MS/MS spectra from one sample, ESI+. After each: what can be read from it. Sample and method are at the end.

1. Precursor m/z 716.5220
579.5338 [20] <C37H71O4+>,
578.5270 [9],
577.5205 [29] <C37H69O4+>,
576.5087 [46],
575.5037 [100] <C37H67O4+>,
397.2254 [8],
265.2536 [8] <C18H33O+>,
237.2229 [10],
109.1004 [12] <C8H13+>,
97.1020 [11] <C7H13+>
Interpretation: PE 34:2, C39H74NO8P, [M+H]+; phosphatidylethanolamine by its class-specific fragments. Sum composition; the individual chains are not resolved. It comes off at 568 s.

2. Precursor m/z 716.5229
579.5320 [10] <C37H71O4+>,
578.5228 [9],
577.5161 [25],
576.5075 [49],
575.5024 [100] <C37H67O4+>,
265.2527 [11] <C18H33O+>,
227.1257 [8],
219.2118 [8] <C16H27+>,
121.1035 [7],
97.1010 [8] <C7H13+>
Interpretation: PE 34:2, C39H74NO8P, [M+H]+; phosphatidylethanolamine by its class-specific fragments. It comes off at 570 s.

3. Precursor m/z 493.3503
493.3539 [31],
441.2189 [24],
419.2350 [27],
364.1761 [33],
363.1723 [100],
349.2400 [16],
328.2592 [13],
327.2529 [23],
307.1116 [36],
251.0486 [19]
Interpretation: No annotation. It comes off at 581 s.

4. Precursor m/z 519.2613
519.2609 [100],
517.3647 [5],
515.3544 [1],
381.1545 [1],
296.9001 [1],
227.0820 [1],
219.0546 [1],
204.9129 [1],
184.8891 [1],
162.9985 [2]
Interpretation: Unassigned. It comes off at 590 s.

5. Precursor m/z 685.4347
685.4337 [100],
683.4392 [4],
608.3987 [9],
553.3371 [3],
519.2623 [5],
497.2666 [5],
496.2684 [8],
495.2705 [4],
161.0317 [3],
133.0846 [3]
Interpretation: Unknown. It comes off at 599 s.

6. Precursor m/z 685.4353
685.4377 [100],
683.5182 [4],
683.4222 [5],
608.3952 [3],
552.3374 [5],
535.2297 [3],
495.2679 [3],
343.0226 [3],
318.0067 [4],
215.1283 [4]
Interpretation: Unknown. It comes off at 681 s.

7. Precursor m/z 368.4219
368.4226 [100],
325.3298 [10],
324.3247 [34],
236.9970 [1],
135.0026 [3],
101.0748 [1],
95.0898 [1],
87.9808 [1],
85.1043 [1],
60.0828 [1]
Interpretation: No annotation. It comes off at 689 s.

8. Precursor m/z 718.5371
579.5281 [10],
578.5215 [42],
577.5175 [100] <C37H69O4+>,
313.2738 [5] <C19H37O3+>,
282.2770 [5],
265.2517 [7] <C18H33O+>,
239.2357 [5] <C16H31O+>,
135.1173 [5] <C10H15+>,
97.1027 [5],
95.0859 [6] <C7H11+>
Interpretation: Lipid: PE 34:1 (C39H76NO8P, [M+H]+). It comes off at 751 s.

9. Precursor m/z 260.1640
260.1642 [70] <precursor>,
189.0717 [6],
188.0696 [20] <C11H10NO2+ (C5H12 lost)>,
176.0665 [17],
175.0625 [100] <C10H9NO2+•>,
147.0696 [18],
146.0596 [21] <C9H8NO+>,
130.0657 [8] <C9H8N+>,
118.0669 [6],
98.9745 [6]
Interpretation: Ion C16H22NO2+, likely [M+H]+ of C16H21NO2; structure open. Confidence 0.92. It comes off at 758 s.
Structure candidates for C16H21NO2 [M+H]+, most likely first: 2-heptyl-3-hydroxy-4(1H)-Quinolone, CCCCCCCc1nc2ccccc2c(O)c1O (0.20); something else (0.80)

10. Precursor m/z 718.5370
579.5267 [14],
578.5238 [40],
577.5208 [100] <C37H69O4+>,
313.2713 [4],
282.2788 [7] <C18H36NO+>,
265.2527 [6] <C18H33O+>,
239.2366 [7] <C16H31O+>,
123.1168 [5] <C9H15+>,
111.1172 [4] <C8H15+>,
95.0881 [5]
Interpretation: [M+H]+ of PE 34:1, C39H76NO8P (rule-based lipid annotation). Only the total of carbons and double bonds is known. It comes off at 766 s.

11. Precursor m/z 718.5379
579.5303 [11],
578.5239 [38],
577.5193 [100] <C37H69O4+>,
339.2880 [5] <C21H39O3+>,
282.2801 [6] <C18H36NO+>,
265.2542 [8],
121.0987 [5],
111.1181 [4],
95.0862 [7] <C7H11+>,
85.1031 [5]
Interpretation: Level 3: PE 34:1 | C39H76NO8P | [M+H]+. Sum composition; the individual chains are not resolved. It comes off at 768 s.

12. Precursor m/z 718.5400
578.5237 [45],
577.5175 [100] <C37H69O4+>,
340.3006 [5] <C24H38N+>,
282.2760 [9],
265.2510 [9],
239.2394 [11],
109.1004 [6] <C8H13+>,
97.1024 [6],
95.0861 [11] <C7H11+>,
71.0881 [6]
Interpretation: Lipid: PE 34:1 (C39H76NO8P, [M+H]+). Only the total of carbons and double bonds is known. It comes off at 769 s.

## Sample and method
Source: Pseudomonas aeruginosa
Acquired on: maXis
Study design: Example dataset for a feature-based molecular networking protocol for metabolite annotation, using LC-MS/MS data from Pseudomonas aeruginosa PA14.
Sample: method: Bruker maXis LC-MS/MS; strain: PA14
Dataset: MIMB Feature Based Molecular Networking for Metabolite Annotation Sample Data
Repository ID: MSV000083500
